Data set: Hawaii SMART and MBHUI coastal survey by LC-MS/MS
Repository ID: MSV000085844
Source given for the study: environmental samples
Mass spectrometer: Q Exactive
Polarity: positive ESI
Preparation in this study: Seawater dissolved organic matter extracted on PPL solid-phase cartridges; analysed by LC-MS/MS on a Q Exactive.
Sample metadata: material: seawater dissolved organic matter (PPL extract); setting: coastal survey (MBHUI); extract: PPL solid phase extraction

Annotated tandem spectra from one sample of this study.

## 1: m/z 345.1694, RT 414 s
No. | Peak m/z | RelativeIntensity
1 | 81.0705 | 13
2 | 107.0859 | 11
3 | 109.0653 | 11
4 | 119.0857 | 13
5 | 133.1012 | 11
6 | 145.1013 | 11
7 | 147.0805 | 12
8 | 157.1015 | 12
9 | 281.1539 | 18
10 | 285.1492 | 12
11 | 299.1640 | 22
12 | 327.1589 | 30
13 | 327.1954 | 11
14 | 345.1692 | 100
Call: The ion is C20H25O5+. Possibly formed in the source.
Peaks: 81.0705 C6H9+ | 107.0859 C8H11+ | 109.0653 C7H9O+ | 119.0857 C9H11+ | 133.1012 C10H13+ | 145.1013 C11H13+ | 147.0805 C10H11O+ | 157.1015 C12H13+ | 281.1539 C19H21O2+ (loss of CH2O2 + H2O) | 285.1492 C18H21O3+ (loss of C2H4O2) | 299.1640 C19H23O3+ (loss of CH2O2) | 327.1589 C20H23O4+ (loss of H2O) | 345.1692 C20H25O5+ precursor

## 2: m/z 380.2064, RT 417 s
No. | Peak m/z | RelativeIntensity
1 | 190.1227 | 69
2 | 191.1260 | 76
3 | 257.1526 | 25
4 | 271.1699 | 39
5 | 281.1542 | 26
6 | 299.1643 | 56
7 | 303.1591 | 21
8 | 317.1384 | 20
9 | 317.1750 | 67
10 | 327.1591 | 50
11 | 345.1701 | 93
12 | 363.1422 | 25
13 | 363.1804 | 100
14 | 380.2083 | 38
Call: The ion is C20H30NO6+.
Peaks: 190.1227 C12H16NO+ | 271.1699 C18H23O2+ | 281.1542 C19H21O2+ (loss of CH9NO4) | 299.1643 C19H23O3+ (loss of CH7NO3) | 303.1591 C18H23O4+ (loss of C2H7NO2) | 317.1384 C18H21O5+ (loss of C2H9NO) | 317.1750 C19H25O4+ (loss of CH5NO2) | 327.1591 C20H23O4+ (loss of 2 H2O + NH3) | 345.1701 C20H25O5+ (loss of H2O + NH3) | 363.1804 C20H27O6+ (loss of NH3) | 380.2083 C20H30NO6+ precursor

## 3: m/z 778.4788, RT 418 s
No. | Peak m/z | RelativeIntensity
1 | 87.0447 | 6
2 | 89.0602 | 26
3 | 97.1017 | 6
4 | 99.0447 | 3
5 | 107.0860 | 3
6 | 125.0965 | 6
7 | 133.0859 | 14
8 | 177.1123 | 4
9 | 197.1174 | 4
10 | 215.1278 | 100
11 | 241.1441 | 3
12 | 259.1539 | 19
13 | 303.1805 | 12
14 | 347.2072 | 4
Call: Likely formula C35H68O17 ([M+NH4]+, ion C35H72NO17+).
Peaks: 87.0447 C4H7O2+ | 89.0602 C4H9O2+ | 97.1017 C7H13+ | 125.0965 C8H13O+ | 133.0859 C6H13O3+ | 215.1278 C11H19O4+ | 259.1539 C13H23O5+ | 303.1805 C15H27O6+ | 347.2072 C17H31O7+
Ranked candidates for C35H68O17 [M+NH4]+: O=C(O)CCCCCCCC(=O)OCCOCCOCCOCCOCCOCCOCCOCCOCCOCCOCCOCCOCCO (in silico) (0.22) | not listed (0.78)

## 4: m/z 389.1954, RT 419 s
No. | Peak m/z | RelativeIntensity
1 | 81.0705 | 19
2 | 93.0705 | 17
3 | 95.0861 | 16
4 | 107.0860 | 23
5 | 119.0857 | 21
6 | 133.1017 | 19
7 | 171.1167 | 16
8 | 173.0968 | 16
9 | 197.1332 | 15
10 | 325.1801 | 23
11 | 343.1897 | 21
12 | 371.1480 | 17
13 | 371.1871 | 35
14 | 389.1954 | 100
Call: The ion is C22H29O6+.
Peaks: 81.0705 C6H9+ | 93.0705 C7H9+ | 95.0861 C7H11+ | 107.0860 C8H11+ | 119.0857 C9H11+ | 133.1017 C10H13+ | 171.1167 C13H15+ | 173.0968 C12H13O+ | 197.1332 C15H17+ | 325.1801 C21H25O3+ (loss of CH2O2 + H2O) | 371.1871 C22H27O5+ (loss of H2O) | 389.1954 C22H29O6+ precursor

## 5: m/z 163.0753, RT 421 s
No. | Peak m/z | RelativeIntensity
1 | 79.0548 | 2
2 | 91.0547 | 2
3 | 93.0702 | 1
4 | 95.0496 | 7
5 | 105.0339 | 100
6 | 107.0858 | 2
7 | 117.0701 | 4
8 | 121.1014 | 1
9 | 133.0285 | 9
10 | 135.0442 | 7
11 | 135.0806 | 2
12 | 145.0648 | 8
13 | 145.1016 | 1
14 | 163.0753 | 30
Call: The ion is C10H11O2+.
Peaks: 95.0496 C6H7O+ (loss of C4H4O) | 105.0339 C7H5O+ (loss of C3H6O) | 117.0701 C9H9+ (loss of CH2O2) | 133.0285 C8H5O2+ (loss of C2H6) | 135.0442 C8H7O2+ (loss of C2H4) | 145.0648 C10H9O+ (loss of H2O) | 163.0753 C10H11O2+ precursor

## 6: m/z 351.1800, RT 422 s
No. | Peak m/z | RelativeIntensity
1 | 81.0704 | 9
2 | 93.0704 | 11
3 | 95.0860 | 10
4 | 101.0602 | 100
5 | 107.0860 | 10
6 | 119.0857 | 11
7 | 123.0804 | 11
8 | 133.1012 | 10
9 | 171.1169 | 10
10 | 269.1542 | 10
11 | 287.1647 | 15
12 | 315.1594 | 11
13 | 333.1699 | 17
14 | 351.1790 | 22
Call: Likely formula C19H26O6 ([M+H]+, ion C19H27O6+).
Peaks: 81.0704 C6H9+ | 93.0704 C7H9+ | 95.0860 C7H11+ | 101.0602 C5H9O2+ | 107.0860 C8H11+ | 119.0857 C9H11+ | 123.0804 C8H11O+ | 133.1012 C10H13+ | 171.1169 C13H15+ | 269.1542 C18H21O2+ (loss of CH6O4) | 287.1647 C18H23O3+ (loss of CH2O2 + H2O) | 315.1594 C19H23O4+ (loss of 2 H2O) | 333.1699 C19H25O5+ (loss of H2O) | 351.1790 C19H27O6+ precursor

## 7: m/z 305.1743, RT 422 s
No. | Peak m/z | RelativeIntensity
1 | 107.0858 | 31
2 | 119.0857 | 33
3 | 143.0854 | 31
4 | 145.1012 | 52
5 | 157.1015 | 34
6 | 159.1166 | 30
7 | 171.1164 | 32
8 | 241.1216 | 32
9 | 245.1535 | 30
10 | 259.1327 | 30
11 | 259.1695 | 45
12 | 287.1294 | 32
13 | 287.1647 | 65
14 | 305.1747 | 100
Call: The ion is C18H25O4+.
Peaks: 107.0858 C8H11+ | 119.0857 C9H11+ | 143.0854 C11H11+ | 145.1012 C11H13+ | 157.1015 C12H13+ | 159.1166 C12H15+ | 171.1164 C13H15+ | 245.1535 C16H21O2+ (loss of C2H4O2) | 259.1327 C16H19O3+ (loss of C2H6O) | 259.1695 C17H23O2+ (loss of CH2O2) | 287.1647 C18H23O3+ (loss of H2O) | 305.1747 C18H25O4+ precursor

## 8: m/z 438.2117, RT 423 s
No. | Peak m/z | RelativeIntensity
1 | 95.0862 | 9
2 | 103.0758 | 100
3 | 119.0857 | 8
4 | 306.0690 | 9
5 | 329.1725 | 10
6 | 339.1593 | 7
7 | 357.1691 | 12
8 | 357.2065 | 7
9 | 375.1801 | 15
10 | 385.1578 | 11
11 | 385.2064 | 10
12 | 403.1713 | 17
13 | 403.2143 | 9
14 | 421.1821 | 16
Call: Likely formula C22H28O8 ([M+NH4]+, ion C22H32NO8+).
Peaks: 95.0862 C7H11+ | 103.0758 C5H11O2+ | 119.0857 C9H11+ | 339.1593 C21H23O4+ (loss of CH9NO4) | 375.1801 C21H27O6+ (loss of CH5NO2)

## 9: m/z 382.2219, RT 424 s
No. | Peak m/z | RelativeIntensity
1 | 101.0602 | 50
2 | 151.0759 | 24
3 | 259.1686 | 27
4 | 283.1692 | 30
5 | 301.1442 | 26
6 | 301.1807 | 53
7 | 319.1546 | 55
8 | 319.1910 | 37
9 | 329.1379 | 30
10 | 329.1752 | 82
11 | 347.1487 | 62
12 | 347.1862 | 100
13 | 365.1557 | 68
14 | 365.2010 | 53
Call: Likely formula C20H28O6 ([M+NH4]+, ion C20H32NO6+).
Peaks: 101.0602 C5H9O2+ | 151.0759 C9H11O2+ | 283.1692 C19H23O2+ (loss of CH9NO4) | 301.1442 C18H21O4+ (loss of C2H11NO2) | 301.1807 C19H25O3+ (loss of CH7NO3) | 319.1546 C18H23O5+ (loss of C2H9NO) | 319.1910 C19H27O4+ (loss of CH5NO2) | 329.1752 C20H25O4+ (loss of 2 H2O + NH3) | 347.1862 C20H27O5+ (loss of H2O + NH3)

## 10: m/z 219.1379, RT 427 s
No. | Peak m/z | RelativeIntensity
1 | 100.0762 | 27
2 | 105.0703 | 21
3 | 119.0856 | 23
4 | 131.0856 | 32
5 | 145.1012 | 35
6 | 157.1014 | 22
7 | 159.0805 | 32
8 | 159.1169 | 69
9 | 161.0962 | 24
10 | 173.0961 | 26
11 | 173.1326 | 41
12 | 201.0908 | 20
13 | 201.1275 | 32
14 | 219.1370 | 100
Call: The ion is C14H19O2+.
Peaks: 105.0703 C8H9+ | 119.0856 C9H11+ | 131.0856 C10H11+ (loss of C4H8O2) | 145.1012 C11H13+ (loss of C3H6O2) | 157.1014 C12H13+ (loss of C2H6O2) | 159.0805 C11H11O+ (loss of C3H8O) | 159.1169 C12H15+ (loss of C2H4O2) | 161.0962 C11H13O+ (loss of C3H6O) | 173.0961 C12H13O+ (loss of C2H6O) | 173.1326 C13H17+ (loss of CH2O2) | 201.1275 C14H17O+ (loss of H2O) | 219.1370 C14H19O2+ precursor

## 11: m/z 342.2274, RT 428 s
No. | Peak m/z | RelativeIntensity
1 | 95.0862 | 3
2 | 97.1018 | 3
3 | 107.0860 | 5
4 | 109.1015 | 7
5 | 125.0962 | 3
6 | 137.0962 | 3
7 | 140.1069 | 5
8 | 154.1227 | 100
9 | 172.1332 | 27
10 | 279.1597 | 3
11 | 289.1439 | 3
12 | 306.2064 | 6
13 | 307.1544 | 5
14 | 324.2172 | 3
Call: Likely formula C18H31NO5 ([M+H]+, ion C18H32NO5+).
Peaks: 107.0860 C8H11+ | 109.1015 C8H13+ | 140.1069 C8H14NO+ | 154.1227 C9H16NO+ | 172.1332 C9H18NO2+ | 306.2064 C18H28NO3+ (loss of 2 H2O)

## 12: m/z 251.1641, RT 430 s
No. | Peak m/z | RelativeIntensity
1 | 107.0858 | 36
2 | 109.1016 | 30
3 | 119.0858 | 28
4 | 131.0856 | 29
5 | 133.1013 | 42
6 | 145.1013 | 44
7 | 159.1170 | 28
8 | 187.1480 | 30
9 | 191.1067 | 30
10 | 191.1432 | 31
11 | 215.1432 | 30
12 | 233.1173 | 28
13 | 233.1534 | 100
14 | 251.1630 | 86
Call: Not annotated.

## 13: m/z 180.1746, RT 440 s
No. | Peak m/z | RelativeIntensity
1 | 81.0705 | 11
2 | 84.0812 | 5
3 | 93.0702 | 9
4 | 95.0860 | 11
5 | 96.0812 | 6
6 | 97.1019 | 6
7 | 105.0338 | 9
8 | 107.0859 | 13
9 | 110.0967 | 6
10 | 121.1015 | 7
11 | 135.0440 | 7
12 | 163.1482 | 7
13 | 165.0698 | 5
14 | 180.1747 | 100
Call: The ion is C12H22N+. Possibly formed in the source.
Peaks: 81.0705 C6H9+ (loss of C6H13N) | 84.0812 C5H10N+ (loss of C7H12) | 93.0702 C7H9+ (loss of C5H13N) | 95.0860 C7H11+ (loss of C5H11N) | 96.0812 C6H10N+ (loss of C6H12) | 97.1019 C7H13+ (loss of C5H9N) | 107.0859 C8H11+ (loss of C4H11N) | 110.0967 C7H12N+ (loss of C5H10) | 121.1015 C9H13+ (loss of C3H9N) | 163.1482 C12H19+ (loss of NH3) | 180.1747 C12H22N+ precursor

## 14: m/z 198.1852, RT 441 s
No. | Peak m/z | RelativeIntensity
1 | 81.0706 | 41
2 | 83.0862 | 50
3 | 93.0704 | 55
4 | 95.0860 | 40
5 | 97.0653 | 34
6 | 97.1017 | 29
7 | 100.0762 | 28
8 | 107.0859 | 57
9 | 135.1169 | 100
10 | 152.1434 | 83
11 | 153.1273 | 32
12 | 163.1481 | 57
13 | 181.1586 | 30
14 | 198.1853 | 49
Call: Likely formula C12H23NO ([M+H]+, ion C12H24NO+).
Peaks: 81.0706 C6H9+ | 83.0862 C6H11+ | 93.0704 C7H9+ | 95.0860 C7H11+ | 97.0653 C6H9O+ | 97.1017 C7H13+ | 100.0762 C5H10NO+ (loss of C7H14) | 107.0859 C8H11+ (loss of C4H13NO) | 135.1169 C10H15+ (loss of C2H9NO) | 152.1434 C10H18N+ (loss of C2H6O) | 153.1273 C10H17O+ (loss of C2H7N) | 163.1481 C12H19+ (loss of H2O + NH3) | 181.1586 C12H21O+ (loss of NH3) | 198.1853 C12H24NO+ precursor

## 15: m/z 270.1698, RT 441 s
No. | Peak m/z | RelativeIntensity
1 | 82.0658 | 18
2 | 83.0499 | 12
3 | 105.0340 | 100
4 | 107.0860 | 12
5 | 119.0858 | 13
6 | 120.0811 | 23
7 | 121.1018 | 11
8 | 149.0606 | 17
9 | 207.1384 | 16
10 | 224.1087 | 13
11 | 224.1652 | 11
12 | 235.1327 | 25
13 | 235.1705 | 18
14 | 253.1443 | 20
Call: The ion is C14H24NO4+.
Peaks: 83.0499 C5H7O+ | 105.0340 C7H5O+ | 107.0860 C8H11+ | 119.0858 C9H11+ | 121.1018 C9H13+ | 207.1384 C13H19O2+ (loss of CH5NO2) | 224.1652 C13H22NO2+ (loss of CH2O2) | 235.1327 C14H19O3+ (loss of H2O + NH3) | 253.1443 C14H21O4+ (loss of NH3)

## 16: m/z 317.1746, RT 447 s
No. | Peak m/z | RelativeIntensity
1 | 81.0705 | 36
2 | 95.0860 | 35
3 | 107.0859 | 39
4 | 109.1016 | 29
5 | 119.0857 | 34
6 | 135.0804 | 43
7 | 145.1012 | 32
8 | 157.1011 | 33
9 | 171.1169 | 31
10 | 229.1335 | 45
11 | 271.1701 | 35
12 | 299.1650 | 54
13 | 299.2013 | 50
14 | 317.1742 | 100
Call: The ion is C19H25O4+.
Peaks: 81.0705 C6H9+ | 95.0860 C7H11+ | 107.0859 C8H11+ | 109.1016 C8H13+ | 119.0857 C9H11+ | 135.0804 C9H11O+ | 145.1012 C11H13+ | 157.1011 C12H13+ | 171.1169 C13H15+ | 271.1701 C18H23O2+ (loss of CH2O2) | 299.1650 C19H23O3+ (loss of H2O) | 317.1742 C19H25O4+ precursor

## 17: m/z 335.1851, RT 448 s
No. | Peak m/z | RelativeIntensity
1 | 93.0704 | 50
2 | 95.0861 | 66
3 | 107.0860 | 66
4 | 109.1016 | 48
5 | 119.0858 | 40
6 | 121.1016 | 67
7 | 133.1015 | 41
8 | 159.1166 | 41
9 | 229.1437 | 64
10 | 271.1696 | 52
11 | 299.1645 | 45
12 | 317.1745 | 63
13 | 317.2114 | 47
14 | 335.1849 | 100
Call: Level 4: C19H27O5+.
Peaks: 93.0704 C7H9+ | 95.0861 C7H11+ | 107.0860 C8H11+ | 109.1016 C8H13+ | 119.0858 C9H11+ | 121.1016 C9H13+ | 133.1015 C10H13+ | 159.1166 C12H15+ | 229.1437 C12H21O4+ | 271.1696 C18H23O2+ (loss of CH2O2 + H2O) | 299.1645 C19H23O3+ (loss of 2 H2O) | 335.1849 C19H27O5+ precursor

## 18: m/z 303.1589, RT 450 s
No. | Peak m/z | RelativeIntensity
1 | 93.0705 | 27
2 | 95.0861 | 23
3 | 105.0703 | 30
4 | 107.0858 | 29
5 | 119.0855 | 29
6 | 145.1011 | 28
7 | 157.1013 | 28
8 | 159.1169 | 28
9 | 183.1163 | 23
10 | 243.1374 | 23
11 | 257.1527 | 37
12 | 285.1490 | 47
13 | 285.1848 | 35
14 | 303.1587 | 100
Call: The ion is C18H23O4+.
Peaks: 93.0705 C7H9+ | 95.0861 C7H11+ | 105.0703 C8H9+ | 107.0858 C8H11+ | 119.0855 C9H11+ | 145.1011 C11H13+ | 157.1013 C12H13+ | 159.1169 C12H15+ | 183.1163 C14H15+ | 285.1490 C18H21O3+ (loss of H2O) | 303.1587 C18H23O4+ precursor

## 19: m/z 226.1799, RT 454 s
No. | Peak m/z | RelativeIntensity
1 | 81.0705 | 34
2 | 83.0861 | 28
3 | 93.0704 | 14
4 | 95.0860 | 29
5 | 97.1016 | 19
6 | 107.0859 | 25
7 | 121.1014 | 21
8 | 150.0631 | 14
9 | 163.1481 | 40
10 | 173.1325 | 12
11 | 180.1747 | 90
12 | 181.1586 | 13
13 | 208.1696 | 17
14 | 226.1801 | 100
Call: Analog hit: Brassylic acid | O=C(O)CCCCCCCCCCCC(=O)O | [M+H-H2O]+ | delta -0.9840 | +HN -O. Ion formula C13H24NO2+. Suggests O replaced by NH (such as acid to amide). The link is tentative.
Peaks: 81.0705 C6H9+ | 83.0861 C6H11+ | 93.0704 C7H9+ | 95.0860 C7H11+ | 97.1016 C7H13+ | 107.0859 C8H11+ | 121.1014 C9H13+ | 163.1481 C12H19+ (loss of CH5NO2) | 173.1325 C13H17+ (loss of 2 H2O + NH3) | 180.1747 C12H22N+ (loss of CH2O2) | 181.1586 C12H21O+ (loss of CH3NO) | 208.1696 C13H22NO+ (loss of H2O) | 226.1801 C13H24NO2+ precursor

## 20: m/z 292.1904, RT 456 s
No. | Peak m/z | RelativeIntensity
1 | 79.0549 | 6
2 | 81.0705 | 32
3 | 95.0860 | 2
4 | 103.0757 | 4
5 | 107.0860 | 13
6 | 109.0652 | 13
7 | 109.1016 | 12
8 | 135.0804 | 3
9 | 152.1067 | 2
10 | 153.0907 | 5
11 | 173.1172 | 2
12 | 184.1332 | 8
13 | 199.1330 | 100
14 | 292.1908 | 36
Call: The ion is C17H26NO3+.
Peaks: 79.0549 C6H7+ | 81.0705 C6H9+ | 107.0860 C8H11+ | 109.0652 C7H9O+ | 109.1016 C8H13+ | 153.0907 C9H13O2+ | 184.1332 C10H18NO2+ | 199.1330 C11H19O3+ (loss of C6H7N) | 292.1908 C17H26NO3+ precursor

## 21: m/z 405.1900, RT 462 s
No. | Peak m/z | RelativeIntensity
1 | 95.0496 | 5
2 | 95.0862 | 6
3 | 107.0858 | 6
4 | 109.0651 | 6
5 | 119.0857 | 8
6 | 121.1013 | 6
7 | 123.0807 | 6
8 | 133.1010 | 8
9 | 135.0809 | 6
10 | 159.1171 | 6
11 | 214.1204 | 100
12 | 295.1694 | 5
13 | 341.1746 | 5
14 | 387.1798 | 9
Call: Best ion formula, uncertain: C22H29O7+.
Peaks: 95.0496 C6H7O+ | 95.0862 C7H11+ | 107.0858 C8H11+ | 109.0651 C7H9O+ | 119.0857 C9H11+ | 121.1013 C9H13+ | 123.0807 C8H11O+ | 133.1010 C10H13+ | 135.0809 C9H11O+ | 159.1171 C12H15+ | 295.1694 C20H23O2+ | 341.1746 C21H25O4+ (loss of CH2O2 + H2O)

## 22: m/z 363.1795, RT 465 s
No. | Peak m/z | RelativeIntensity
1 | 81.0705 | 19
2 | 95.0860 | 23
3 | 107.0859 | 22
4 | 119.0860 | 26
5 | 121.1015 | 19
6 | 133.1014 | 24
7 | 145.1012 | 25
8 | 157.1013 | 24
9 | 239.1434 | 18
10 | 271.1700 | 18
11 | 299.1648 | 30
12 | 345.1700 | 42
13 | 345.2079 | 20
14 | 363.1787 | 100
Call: No annotation.

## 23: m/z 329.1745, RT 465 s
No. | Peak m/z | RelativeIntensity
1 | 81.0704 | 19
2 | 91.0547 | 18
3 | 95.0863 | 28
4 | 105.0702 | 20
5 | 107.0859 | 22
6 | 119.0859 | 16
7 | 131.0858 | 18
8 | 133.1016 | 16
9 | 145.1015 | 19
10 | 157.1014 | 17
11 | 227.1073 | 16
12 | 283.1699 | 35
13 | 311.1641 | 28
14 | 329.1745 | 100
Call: The ion is C20H25O4+.
Peaks: 81.0704 C6H9+ | 91.0547 C7H7+ | 95.0863 C7H11+ | 105.0702 C8H9+ | 107.0859 C8H11+ | 119.0859 C9H11+ | 131.0858 C10H11+ | 133.1016 C10H13+ | 145.1015 C11H13+ | 157.1014 C12H13+ | 227.1073 C15H15O2+ | 283.1699 C19H23O2+ (loss of CH2O2) | 311.1641 C20H23O3+ (loss of H2O) | 329.1745 C20H25O4+ precursor

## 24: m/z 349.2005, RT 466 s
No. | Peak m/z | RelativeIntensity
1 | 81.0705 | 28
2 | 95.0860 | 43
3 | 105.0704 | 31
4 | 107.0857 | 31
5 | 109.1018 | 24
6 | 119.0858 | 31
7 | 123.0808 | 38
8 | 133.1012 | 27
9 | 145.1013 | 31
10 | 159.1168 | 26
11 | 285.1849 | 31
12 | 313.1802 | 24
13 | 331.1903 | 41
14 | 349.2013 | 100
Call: Likely formula C20H28O5 ([M+H]+, ion C20H29O5+).
Peaks: 81.0705 C6H9+ | 95.0860 C7H11+ | 105.0704 C8H9+ | 107.0857 C8H11+ | 109.1018 C8H13+ | 119.0858 C9H11+ | 123.0808 C8H11O+ | 133.1012 C10H13+ | 145.1013 C11H13+ | 159.1168 C12H15+ | 285.1849 C19H25O2+ (loss of CH2O2 + H2O) | 313.1802 C20H25O3+ (loss of 2 H2O) | 331.1903 C20H27O4+ (loss of H2O) | 349.2013 C20H29O5+ precursor

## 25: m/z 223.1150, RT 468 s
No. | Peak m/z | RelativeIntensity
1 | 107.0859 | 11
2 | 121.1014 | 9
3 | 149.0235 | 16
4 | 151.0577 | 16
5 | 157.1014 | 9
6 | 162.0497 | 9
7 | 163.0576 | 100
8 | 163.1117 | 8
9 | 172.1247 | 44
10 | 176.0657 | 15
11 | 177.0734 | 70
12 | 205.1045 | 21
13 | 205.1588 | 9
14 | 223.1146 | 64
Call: The ion is C13H19OS+.
Peaks: 107.0859 C8H11+ | 121.1014 C9H13+ | 151.0577 C9H11S+ (loss of C4H8O) | 157.1014 C12H13+ (loss of CH6OS) | 163.0576 C10H11S+ (loss of C3H8O) | 163.1117 C11H15O+ (loss of C2H4S) | 172.1247 C13H16+• | 176.0657 C11H12S+• | 177.0734 C11H13S+ (loss of C2H6O) | 205.1045 C13H17S+ (loss of H2O) | 223.1146 C13H19OS+ precursor

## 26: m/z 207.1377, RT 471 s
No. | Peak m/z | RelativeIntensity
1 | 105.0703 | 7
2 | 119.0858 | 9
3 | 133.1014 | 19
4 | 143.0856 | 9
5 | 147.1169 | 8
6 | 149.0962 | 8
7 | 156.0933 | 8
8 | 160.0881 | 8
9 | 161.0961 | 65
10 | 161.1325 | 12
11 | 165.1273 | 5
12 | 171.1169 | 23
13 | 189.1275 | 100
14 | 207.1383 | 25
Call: The ion is C13H19O2+.
Peaks: 105.0703 C8H9+ | 119.0858 C9H11+ (loss of C4H8O2) | 133.1014 C10H13+ (loss of C3H6O2) | 143.0856 C11H11+ (loss of C2H8O2) | 147.1169 C11H15+ (loss of C2H4O2) | 149.0962 C10H13O+ (loss of C3H6O) | 161.0961 C11H13O+ (loss of C2H6O) | 161.1325 C12H17+ (loss of CH2O2) | 165.1273 C11H17O+ (loss of C2H2O) | 171.1169 C13H15+ (loss of 2 H2O) | 189.1275 C13H17O+ (loss of H2O) | 207.1383 C13H19O2+ precursor

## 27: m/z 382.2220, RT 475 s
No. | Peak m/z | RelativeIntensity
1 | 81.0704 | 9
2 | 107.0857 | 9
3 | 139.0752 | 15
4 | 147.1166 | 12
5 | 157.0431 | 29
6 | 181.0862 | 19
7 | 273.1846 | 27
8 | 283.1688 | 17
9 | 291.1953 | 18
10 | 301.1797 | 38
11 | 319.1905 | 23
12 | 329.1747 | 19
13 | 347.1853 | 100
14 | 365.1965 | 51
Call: Likely formula C20H28O6 ([M+NH4]+, ion C20H32NO6+).
Peaks: 81.0704 C6H9+ | 107.0857 C8H11+ | 139.0752 C8H11O2+ | 147.1166 C11H15+ | 181.0862 C10H13O3+ | 291.1953 C18H27O3+ (loss of C2H5NO3) | 301.1797 C19H25O3+ (loss of CH7NO3) | 319.1905 C19H27O4+ (loss of CH5NO2) | 329.1747 C20H25O4+ (loss of 2 H2O + NH3) | 347.1853 C20H27O5+ (loss of H2O + NH3) | 365.1965 C20H29O6+ (loss of NH3)

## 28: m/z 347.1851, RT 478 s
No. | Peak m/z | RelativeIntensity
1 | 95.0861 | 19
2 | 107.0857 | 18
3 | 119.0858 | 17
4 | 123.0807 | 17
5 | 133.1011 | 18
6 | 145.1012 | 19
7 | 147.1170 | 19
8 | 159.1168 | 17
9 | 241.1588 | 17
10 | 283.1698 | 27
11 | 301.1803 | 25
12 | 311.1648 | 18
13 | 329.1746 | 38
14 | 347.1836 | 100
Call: No confident match or formula.

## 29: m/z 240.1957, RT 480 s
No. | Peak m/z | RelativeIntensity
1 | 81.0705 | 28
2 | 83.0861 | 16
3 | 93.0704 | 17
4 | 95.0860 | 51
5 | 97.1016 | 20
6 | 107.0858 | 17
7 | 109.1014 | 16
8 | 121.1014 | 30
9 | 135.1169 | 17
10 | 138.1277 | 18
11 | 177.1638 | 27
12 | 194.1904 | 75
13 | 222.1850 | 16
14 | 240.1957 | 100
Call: The ion is C14H26NO2+.
Peaks: 81.0705 C6H9+ | 83.0861 C6H11+ | 93.0704 C7H9+ | 95.0860 C7H11+ | 97.1016 C7H13+ | 107.0858 C8H11+ | 109.1014 C8H13+ | 121.1014 C9H13+ | 135.1169 C10H15+ | 138.1277 C9H16N+ | 177.1638 C13H21+ (loss of CH5NO2) | 194.1904 C13H24N+ (loss of CH2O2) | 222.1850 C14H24NO+ (loss of H2O) | 240.1957 C14H26NO2+ precursor

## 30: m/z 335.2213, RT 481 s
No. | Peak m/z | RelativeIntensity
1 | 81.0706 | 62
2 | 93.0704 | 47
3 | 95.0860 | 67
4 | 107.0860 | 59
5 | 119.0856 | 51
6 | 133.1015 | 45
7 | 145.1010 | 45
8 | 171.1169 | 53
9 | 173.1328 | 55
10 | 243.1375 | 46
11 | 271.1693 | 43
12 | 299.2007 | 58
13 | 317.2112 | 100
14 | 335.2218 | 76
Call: The ion is C20H31O4+.
Peaks: 81.0706 C6H9+ | 93.0704 C7H9+ | 95.0860 C7H11+ | 107.0860 C8H11+ | 119.0856 C9H11+ | 133.1015 C10H13+ | 145.1010 C11H13+ | 171.1169 C13H15+ | 173.1328 C13H17+ | 271.1693 C18H23O2+ (loss of C2H8O2) | 299.2007 C20H27O2+ (loss of 2 H2O) | 317.2112 C20H29O3+ (loss of H2O) | 335.2218 C20H31O4+ precursor
